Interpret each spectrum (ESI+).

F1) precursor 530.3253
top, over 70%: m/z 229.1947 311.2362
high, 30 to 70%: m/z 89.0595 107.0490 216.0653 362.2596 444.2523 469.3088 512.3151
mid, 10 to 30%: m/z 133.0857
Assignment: Assigned ions: 311.2362 C22H31O+, 229.1947 C17H25+. Likely formula C34H43NO4 ([M+H]+, ion C34H44NO4+). (p = 0.95). Retention 428 s.

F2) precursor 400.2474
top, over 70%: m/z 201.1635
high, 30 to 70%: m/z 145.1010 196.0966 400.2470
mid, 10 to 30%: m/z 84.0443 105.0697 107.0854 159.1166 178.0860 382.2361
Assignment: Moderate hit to Altersetin, CC=CC=CC1C=CC2CC(C)CCC2C1(C)C(O)=C1C(=O)C(C(C)O)N=C1O; C24H33NO4 as [M+H]+. The formula is firmer than the structure. Alternative with the same formula: CC=CC=CC1C=CC2CC(C)CCC2C1(C)C(=O)c1c(O)[nH]c(C(C)O)c1O. (Organoheterocyclic compounds / Pyrrolines). Retention 430 s.

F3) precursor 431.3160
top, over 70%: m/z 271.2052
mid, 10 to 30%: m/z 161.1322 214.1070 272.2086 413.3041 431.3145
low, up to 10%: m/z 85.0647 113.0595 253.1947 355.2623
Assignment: Fragment formulas: 413.3041 C27H41O3+, 271.2052 C19H27O+. Likely formula C27H42O4 ([M+H]+, ion C27H43O4+). Likely class: Steroids and steroid derivatives. (p = 0.94). Retention 430 s.

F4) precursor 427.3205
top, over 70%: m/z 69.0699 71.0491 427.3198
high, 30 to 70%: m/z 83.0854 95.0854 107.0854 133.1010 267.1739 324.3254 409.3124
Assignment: Fragment formulas: 71.0491 C4H7O+, 69.0699 C5H9+. The ion is C28H43O3+. Likely class: Steroids and steroid derivatives. (p = 1.00). Retention 431 s.

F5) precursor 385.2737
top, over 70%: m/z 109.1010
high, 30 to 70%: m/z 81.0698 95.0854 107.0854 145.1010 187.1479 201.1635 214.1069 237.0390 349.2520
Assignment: Assigned ions: 187.1479 C14H19+, 109.1010 C8H13+, 107.0854 C8H11+, 95.0854 C7H11+. The ion is C25H37O3+. Likely class: Prenol lipids. (p = 1.00). Retention 432 s.

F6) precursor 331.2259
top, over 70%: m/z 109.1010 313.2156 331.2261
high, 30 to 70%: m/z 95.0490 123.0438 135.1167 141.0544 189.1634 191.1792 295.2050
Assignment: Fragment formulas: 313.2156 C21H29O2+, 295.2050 C21H27O+, 191.1792 C14H23+, 141.0544 C7H9O3+, 109.1010 C8H13+, 95.0490 C6H7O+. The ion is C21H31O3+. Likely class: Prenol lipids. (p = 1.00). Retention 434 s.

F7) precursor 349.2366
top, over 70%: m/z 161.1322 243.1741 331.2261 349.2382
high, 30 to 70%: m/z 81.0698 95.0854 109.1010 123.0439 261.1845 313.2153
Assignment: Fragment formulas: 331.2261 C21H31O3+, 161.1322 C12H17+. The ion is C21H33O4+. (p = 1.00). Retention 434 s.

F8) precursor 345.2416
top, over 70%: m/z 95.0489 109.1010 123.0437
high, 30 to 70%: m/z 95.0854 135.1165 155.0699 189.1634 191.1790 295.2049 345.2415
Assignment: Fragment formulas: 295.2049 C21H27O+, 191.1790 C14H23+, 155.0699 C8H11O3+, 123.0437 C7H7O2+, 109.1010 C8H13+, 95.0489 C6H7O+. The ion is C22H33O3+. Likely class: Prenol lipids. (p = 1.00). Retention 434 s.

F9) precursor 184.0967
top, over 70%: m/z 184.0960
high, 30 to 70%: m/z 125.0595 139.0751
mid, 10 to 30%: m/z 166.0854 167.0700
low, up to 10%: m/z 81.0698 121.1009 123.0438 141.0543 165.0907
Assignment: Fragments: 167.0700 C9H11O3+, 139.0751 C8H11O2+, 125.0595 C7H9O2+. Likely formula C9H13NO3 ([M+H]+, ion C9H14NO3+). (p = 0.93). Retention 435 s.
Possible structures for C9H13NO3 [M+H]+ (probability): 3-Aipta, CC(=O)C1=C(O)C(C(C)C)NC1=O, p=0.20 | none of these, p=0.80

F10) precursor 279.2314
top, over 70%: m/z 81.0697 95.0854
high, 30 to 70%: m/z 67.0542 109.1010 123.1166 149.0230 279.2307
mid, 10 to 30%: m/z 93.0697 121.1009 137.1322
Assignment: Assigned ions: 137.1322 C10H17+, 123.1166 C9H15+, 109.1010 C8H13+, 95.0854 C7H11+, 81.0697 C6H9+, 67.0542 C5H7+. The ion is C18H31O2+. (p = 1.00). Retention 435 s.

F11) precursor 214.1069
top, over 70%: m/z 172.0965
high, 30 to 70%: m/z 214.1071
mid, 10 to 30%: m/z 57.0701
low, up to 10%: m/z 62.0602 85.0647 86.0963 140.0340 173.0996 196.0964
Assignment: Fragment formulas: 196.0964 C10H14NO3+, 172.0965 C8H14NO3+, 140.0340 C6H6NO3+, 86.0963 C5H12N+, 85.0647 C5H9O+, 57.0701 C4H9+. The ion is C10H16NO4+. (p = 1.00). Retention 435 s.

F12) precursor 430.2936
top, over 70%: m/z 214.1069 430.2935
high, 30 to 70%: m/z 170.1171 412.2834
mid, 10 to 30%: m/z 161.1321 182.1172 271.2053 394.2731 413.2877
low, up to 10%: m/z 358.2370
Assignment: Fragments: 412.2834 C26H38NO3+, 214.1069 C10H16NO4+, 170.1171 C9H16NO2+. [M+H]+ of C26H39NO4; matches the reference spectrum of C12C(C)CC(C)CC1C=CC(C1(C)OC1C)C2C(=O)c1c(O)c(C(C)CC)n(C)c1O. Retention 438 s.

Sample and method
Acquired on: Q Exactive
Run type: pooled QC
Method: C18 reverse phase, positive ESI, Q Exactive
Study: Chemical and Genetic Fungal Diversity
Keywords: LCMS, ALTERNARIA
Accession: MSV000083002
